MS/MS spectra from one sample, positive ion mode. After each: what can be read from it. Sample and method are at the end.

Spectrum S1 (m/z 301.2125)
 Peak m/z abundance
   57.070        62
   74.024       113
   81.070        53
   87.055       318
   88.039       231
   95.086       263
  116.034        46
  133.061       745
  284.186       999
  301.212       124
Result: Ion C15H29N2O4+, likely [M+H]+ of C15H28N2O4; structure open. (p = 0.96). Eluted at 1006 s.
Peak formulas, by exact mass: 57.070 = C4H9+; 74.024 = C2H4NO2+; 81.070 = C6H9+; 87.055 = C3H7N2O+; 88.039 = C3H6NO2+; 95.086 = C7H11+; 116.034 = C4H6NO3+; 133.061 = C4H9N2O3+; 284.186 = C15H26NO4+ (loss of NH3); 301.212 = C15H29N2O4+ (precursor)

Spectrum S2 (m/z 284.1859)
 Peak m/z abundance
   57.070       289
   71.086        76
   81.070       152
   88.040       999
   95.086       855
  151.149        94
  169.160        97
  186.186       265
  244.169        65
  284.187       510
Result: The ion is C15H26NO4+. (p = 1.00). Eluted at 1008 s.
Peak formulas, by exact mass: 57.070 = C4H9+; 71.086 = C5H11+; 81.070 = C6H9+; 88.040 = C3H6NO2+; 95.086 = C7H11+; 151.149 = C11H19+; 169.160 = C11H21O+; 186.186 = C11H24NO+ (loss of C4H2O3); 284.187 = C15H26NO4+ (precursor)

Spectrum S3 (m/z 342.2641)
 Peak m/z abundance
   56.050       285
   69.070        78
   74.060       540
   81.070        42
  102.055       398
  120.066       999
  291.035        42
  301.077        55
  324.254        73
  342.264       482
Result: FA 15:1 amide of threonine, C19H35NO4, [M+H]+ (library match). The chain is known only by its carbons and double bonds. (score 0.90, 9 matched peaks). Eluted at 1015 s.
Peak formulas, by exact mass: 56.050 = C3H6N+; 69.070 = C5H9+; 74.060 = C3H8NO+; 81.070 = C6H9+; 102.055 = C4H8NO2+; 120.066 = C4H10NO3+; 324.254 = C19H34NO3+ (loss of H2O); 342.264 = C19H36NO4+ (precursor)

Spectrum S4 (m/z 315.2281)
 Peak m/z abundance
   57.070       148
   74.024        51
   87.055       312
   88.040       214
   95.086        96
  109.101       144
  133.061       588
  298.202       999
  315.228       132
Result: Ion C16H31N2O4+, likely [M+H]+ of C16H30N2O4; structure open. (p = 0.96). Eluted at 1029 s.
Peak formulas, by exact mass: 57.070 = C4H9+; 74.024 = C2H4NO2+; 87.055 = C3H7N2O+; 88.040 = C3H6NO2+; 95.086 = C7H11+; 109.101 = C8H13+; 133.061 = C4H9N2O3+; 298.202 = C16H28NO4+ (loss of NH3); 315.228 = C16H31N2O4+ (precursor)

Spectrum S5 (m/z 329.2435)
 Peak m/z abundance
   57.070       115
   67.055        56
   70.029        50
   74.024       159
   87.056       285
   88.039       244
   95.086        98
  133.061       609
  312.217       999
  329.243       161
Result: Ion C17H33N2O4+, likely [M+H]+ of C17H32N2O4; structure open. (p = 0.97). Eluted at 1047 s.
Peak formulas, by exact mass: 57.070 = C4H9+; 67.055 = C5H7+; 70.029 = C3H4NO+; 74.024 = C2H4NO2+; 87.056 = C3H7N2O+; 88.039 = C3H6NO2+; 95.086 = C7H11+; 133.061 = C4H9N2O3+; 312.217 = C17H30NO4+ (loss of NH3); 329.243 = C17H33N2O4+ (precursor)

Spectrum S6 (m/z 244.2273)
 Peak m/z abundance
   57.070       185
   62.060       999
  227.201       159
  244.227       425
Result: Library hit: N-lauroylethanolamine; C14H29NO2; [M+H]+; CCCCCCCCCCCC(=O)NCCO. Lipid shorthand: NAE 12:0. Chain isomers are possible. Eluted at 1064 s.
Peak formulas, by exact mass: 57.070 = C4H9+; 62.060 = C2H8NO+; 227.201 = C14H27O2+ (loss of NH3); 244.227 = C14H30NO2+ (precursor)

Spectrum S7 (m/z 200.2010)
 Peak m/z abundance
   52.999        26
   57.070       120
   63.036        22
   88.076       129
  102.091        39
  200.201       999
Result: Ion C12H26NO+, likely [M+H]+ of C12H25NO; structure open. (p = 0.97). Eluted at 1080 s.
Ranked candidates for C12H25NO [M+H]+: 0.31 Dodecanamide, CCCCCCCCCCCC(N)=O; 0.69 other
Peak formulas, by exact mass: 57.070 = C4H9+; 88.076 = C4H10NO+; 102.091 = C5H12NO+ (loss of C7H14); 200.201 = C12H26NO+ (precursor)

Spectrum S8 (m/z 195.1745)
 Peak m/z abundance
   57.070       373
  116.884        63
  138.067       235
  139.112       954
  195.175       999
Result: The ion is C13H23O+. (p = 0.98). Eluted at 1103 s.
Peak formulas, by exact mass: 57.070 = C4H9+; 139.112 = C9H15O+ (loss of C4H8); 195.175 = C13H23O+ (precursor)

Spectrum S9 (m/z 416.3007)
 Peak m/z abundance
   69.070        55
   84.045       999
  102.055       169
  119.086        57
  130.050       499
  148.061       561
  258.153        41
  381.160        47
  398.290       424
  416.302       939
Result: Ion C22H42NO6+, likely [M+H]+ of C22H41NO6; structure open. (p = 0.97). Eluted at 1104 s.
Ranked candidates for C22H41NO6 [M+H]+: 0.19 CCCCCCCCCCCCCCC(O)CC(=O)NC(CCC(=O)O)C(=O)O (in silico); 0.81 other
Peak formulas, by exact mass: 69.070 = C5H9+; 84.045 = C4H6NO+; 102.055 = C4H8NO2+; 119.086 = C9H11+; 130.050 = C5H8NO3+; 148.061 = C5H10NO4+; 398.290 = C22H40NO5+ (loss of H2O); 416.302 = C22H42NO6+ (precursor)

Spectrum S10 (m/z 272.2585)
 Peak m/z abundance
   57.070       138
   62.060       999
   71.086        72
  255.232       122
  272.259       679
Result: [M+H]+ of NAE 14:0, C16H33NO2 (rule-based lipid annotation). Eluted at 1112 s.
Peak formulas, by exact mass: 57.070 = C4H9+; 62.060 = C2H8NO+; 71.086 = C5H11+; 255.232 = C16H31O2+ (loss of NH3); 272.259 = C16H34NO2+ (precursor)

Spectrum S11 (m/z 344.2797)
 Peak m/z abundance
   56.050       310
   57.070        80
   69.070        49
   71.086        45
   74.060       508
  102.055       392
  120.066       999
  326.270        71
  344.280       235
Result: The ion is C19H38NO4+. (p = 1.00). Eluted at 1119 s.
Peak formulas, by exact mass: 56.050 = C3H6N+; 57.070 = C4H9+; 69.070 = C5H9+; 71.086 = C5H11+; 74.060 = C3H8NO+; 102.055 = C4H8NO2+; 120.066 = C4H10NO3+; 326.270 = C19H36NO3+ (loss of H2O); 344.280 = C19H38NO4+ (precursor)

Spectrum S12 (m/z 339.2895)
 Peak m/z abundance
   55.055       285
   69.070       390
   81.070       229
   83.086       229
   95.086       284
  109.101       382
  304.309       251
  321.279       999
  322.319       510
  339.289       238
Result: The ion is C21H39O3+. (p = 1.00). Eluted at 1143 s.
Peak formulas, by exact mass: 55.055 = C4H7+; 69.070 = C5H9+; 81.070 = C6H9+; 83.086 = C6H11+; 95.086 = C7H11+; 109.101 = C8H13+; 321.279 = C21H37O2+ (loss of H2O); 339.289 = C21H39O3+ (precursor)

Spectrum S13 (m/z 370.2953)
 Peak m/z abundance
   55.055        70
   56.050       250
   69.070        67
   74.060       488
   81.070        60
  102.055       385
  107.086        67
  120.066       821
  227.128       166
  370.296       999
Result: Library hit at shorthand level: FA 17:1 amide of threonine | C21H39NO4 | [M+H]+. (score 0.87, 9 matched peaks). Eluted at 1144 s.
Peak formulas, by exact mass: 55.055 = C4H7+; 56.050 = C3H6N+; 69.070 = C5H9+; 74.060 = C3H8NO+; 81.070 = C6H9+; 102.055 = C4H8NO2+; 107.086 = C8H11+; 120.066 = C4H10NO3+; 370.296 = C21H40NO4+ (precursor)

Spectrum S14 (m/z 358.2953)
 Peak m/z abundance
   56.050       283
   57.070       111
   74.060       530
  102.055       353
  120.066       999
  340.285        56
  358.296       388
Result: Putatively Thr-C16:0 (C20H39NO4, [M+H]+): C(=O)(CCCCCCCCCCCCCCC)NC(C(=O)O)C(C)O Could also be CCCCCCCCCCCCCCCC(=O)NC(CCO)C(=O)O. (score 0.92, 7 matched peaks). Eluted at 1155 s.
Peak formulas, by exact mass: 56.050 = C3H6N+; 57.070 = C4H9+; 74.060 = C3H8NO+; 102.055 = C4H8NO2+; 120.066 = C4H10NO3+; 340.285 = C20H38NO3+ (loss of H2O); 358.296 = C20H40NO4+ (precursor)

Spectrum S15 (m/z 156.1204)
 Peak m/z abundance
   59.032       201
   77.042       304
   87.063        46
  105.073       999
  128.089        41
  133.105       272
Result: Unassigned. Eluted at 1166 s.

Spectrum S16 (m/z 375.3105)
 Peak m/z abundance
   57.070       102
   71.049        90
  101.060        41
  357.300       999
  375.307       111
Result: Ion C21H43O5+, likely [M+H]+ of C21H42O5; structure open. (p = 0.96). Eluted at 1187 s.
Ranked candidates for C21H42O5 [M+H]+: 0.20 [3-hydroxy-2,2-bis(hydroxymethyl)propyl] hexadecanoate, CCCCCCCCCCCCCCCC(=O)OCC(CO)(CO)CO; 0.80 other
Peak formulas, by exact mass: 57.070 = C4H9+; 71.049 = C4H7O+; 101.060 = C5H9O2+; 357.300 = C21H41O4+ (loss of H2O); 375.307 = C21H43O5+ (precursor)

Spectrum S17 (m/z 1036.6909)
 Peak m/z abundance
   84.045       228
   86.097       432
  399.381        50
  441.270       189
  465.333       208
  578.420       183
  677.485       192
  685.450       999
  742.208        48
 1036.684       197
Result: The ion is C53H94N7O13+. Likely class: Peptidomimetics. (p = 0.99). Eluted at 1196 s.
Ranked candidates for C53H93N7O13 [M+H]+: 0.10 Surfactin C, CC(C)CCCCCCCCCC1CC(O)=NC(CCC(=O)O)C(O)=NC(CC(C)C)C(O)=NC(CC(C)C)C(O)=NC(C(C)C)C(O)=NC(CC(=O)O)C(O)=NC(CC(C)C)C(O)=NC(CC(C)C)C(=O)O1; 0.06 CC(C)CCCCCCCCCCC1OC(=O)C(CC(C)C)NC(=O)C(CC(C)C)NC(=O)C(CC(=O)O)NC(=O)C(C(C)C)NC(=O)C(CC(C)C)NC(=O)C(CC(C)C)NC(=O)C(CCC(=O)O)NC1=O; 0.84 other
Peak formulas, by exact mass: 84.045 = C4H6NO+; 86.097 = C5H12N+; 399.381 = C21H47N6O+; 441.270 = C20H41O10+; 465.333 = C26H45N2O5+; 1036.684 = C53H94N7O13+ (precursor)

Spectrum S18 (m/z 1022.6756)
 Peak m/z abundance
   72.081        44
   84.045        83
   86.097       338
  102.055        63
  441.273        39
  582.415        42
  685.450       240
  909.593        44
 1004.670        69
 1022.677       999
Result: [M+H]+ of C52H91N7O13. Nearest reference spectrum Surfactin B, CC(C)CCCCCCCCC1CC(=O)NC(CCC(=O)O)C(=O)NC(CC(C)C)C(=O)NC(CC(C)C)C(=O)NC(C(C)C)C(=O)NC(CC(=O)O)C(=O)NC(CC(C)C)C(=O)NC(CC(C)C)C(=O)O1; the fit is partial, so an isomer is as likely. Branching and double-bond position are not determined by this spectrum. Eluted at 1210 s.
Peak formulas, by exact mass: 86.097 = C5H12N+; 582.415 = C32H52N7O3+; 909.593 = C46H81N6O12+; 1022.677 = C52H92N7O13+ (precursor)

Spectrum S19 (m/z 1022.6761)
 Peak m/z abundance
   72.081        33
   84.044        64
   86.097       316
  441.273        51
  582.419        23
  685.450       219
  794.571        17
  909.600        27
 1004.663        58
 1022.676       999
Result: Surfactin B, CC(C)CCCCCCCCC1CC(=O)NC(CCC(=O)O)C(=O)NC(CC(C)C)C(=O)NC(CC(C)C)C(=O)NC(C(C)C)C(=O)NC(CC(=O)O)C(=O)NC(CC(C)C)C(=O)NC(CC(C)C)C(=O)O1 or a close isomer (C52H91N7O13, [M+H]+). (p = 0.95). Eluted at 1232 s.
Ranked candidates for C52H91N7O13 [M+H]+: 0.09 Surfactin B, CC(C)CCCCCCCCC1CC(=O)NC(CCC(=O)O)C(=O)NC(CC(C)C)C(=O)NC(CC(C)C)C(=O)NC(C(C)C)C(=O)NC(CC(=O)O)C(=O)NC(CC(C)C)C(=O)NC(CC(C)C)C(=O)O1; 0.06 CCC(C)C1NC(=O)C(CC(C)C)NC(=O)C(CC(=O)O)NC(=O)C(C(C)C)NC(=O)C(CC(C)C)NC(=O)C(CC(C)C)NC(=O)C(CCC(=O)O)NC(=O)CC(CCCCCCCCC(C)C)OC1=O; 0.04 Surfactin, CCCCCCCCCCCC1CC(=O)NC(CCC(=O)O)C(=O)NC(CC(C)C)C(=O)NC(CC(C)C)C(=O)NC(C(C)C)C(=O)NC(CC(=O)O)C(=O)NC(CC(C)C)C(=O)NC(CC(C)C)C(=O)O1; 0.81 other
Peak formulas, by exact mass: 72.081 = C4H10N+; 84.044 = C4H6NO+; 86.097 = C5H12N+; 582.419 = C25H56N7O8+; 1004.663 = C52H90N7O12+ (loss of H2O); 1022.676 = C52H92N7O13+ (precursor)

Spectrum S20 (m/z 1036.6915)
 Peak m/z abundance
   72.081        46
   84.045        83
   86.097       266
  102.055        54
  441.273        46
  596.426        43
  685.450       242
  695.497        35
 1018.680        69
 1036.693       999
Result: Ion C53H94N7O13+, likely [M+H]+ of C53H93N7O13; structure open. (p = 0.97). Eluted at 1239 s.
Ranked candidates for C53H93N7O13 [M+H]+: 0.15 Surfactin C, CC(C)CCCCCCCCCC1CC(O)=NC(CCC(=O)O)C(O)=NC(CC(C)C)C(O)=NC(CC(C)C)C(O)=NC(C(C)C)C(O)=NC(CC(=O)O)C(O)=NC(CC(C)C)C(O)=NC(CC(C)C)C(=O)O1; 0.13 CC(C)CCCCCCCCCCC1OC(=O)C(CC(C)C)NC(=O)C(CC(C)C)NC(=O)C(CC(=O)O)NC(=O)C(C(C)C)NC(=O)C(CC(C)C)NC(=O)C(CC(C)C)NC(=O)C(CCC(=O)O)NC1=O; 0.04 Pumilacidin B, CC(C)CCCCCCCCCC1CC(=O)NC(CCC(=O)O)C(=O)NC(CC(C)C)C(=O)NC(CC(C)C)C(=O)NC(CC(C)C)C(=O)NC(CC(=O)O)C(=O)NC(CC(C)C)C(=O)NC(C(C)C)C(=O)O1; 0.04 CCCCCCCCCCCCC1CC(=O)NC(CCC(=O)O)C(=O)NC(CC(C)C)C(=O)NC(CC(C)C)C(=O)NC(C(C)C)C(=O)NC(CC(=O)O)C(=O)NC(CC(C)C)C(=O)NC(CC(C)C)C(=O)O1; 0.03 CCC(C)CCCCCCCCC1CC(O)=NC(CCC(=O)O)C(O)=NC(CC(C)C)C(O)=NC(CC(C)C)C(O)=NC(C(C)C)C(O)=NC(CC(=O)O)C(O)=NC(CC(C)C)C(O)=NC(CC(C)C)C(=O)O1; 0.61 other
Peak formulas, by exact mass: 72.081 = C4H10N+; 84.045 = C4H6NO+; 86.097 = C5H12N+; 102.055 = C4H8NO2+; 1018.680 = C53H92N7O12+ (loss of H2O); 1036.693 = C53H94N7O13+ (precursor)

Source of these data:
Species: Camellia sinensis
Mass spectrometer: Thermo Q-Exactive Focus
Preparation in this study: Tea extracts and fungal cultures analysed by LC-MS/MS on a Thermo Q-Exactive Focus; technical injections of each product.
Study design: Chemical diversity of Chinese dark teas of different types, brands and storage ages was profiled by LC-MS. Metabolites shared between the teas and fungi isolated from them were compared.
Material: dark tea leaves
Data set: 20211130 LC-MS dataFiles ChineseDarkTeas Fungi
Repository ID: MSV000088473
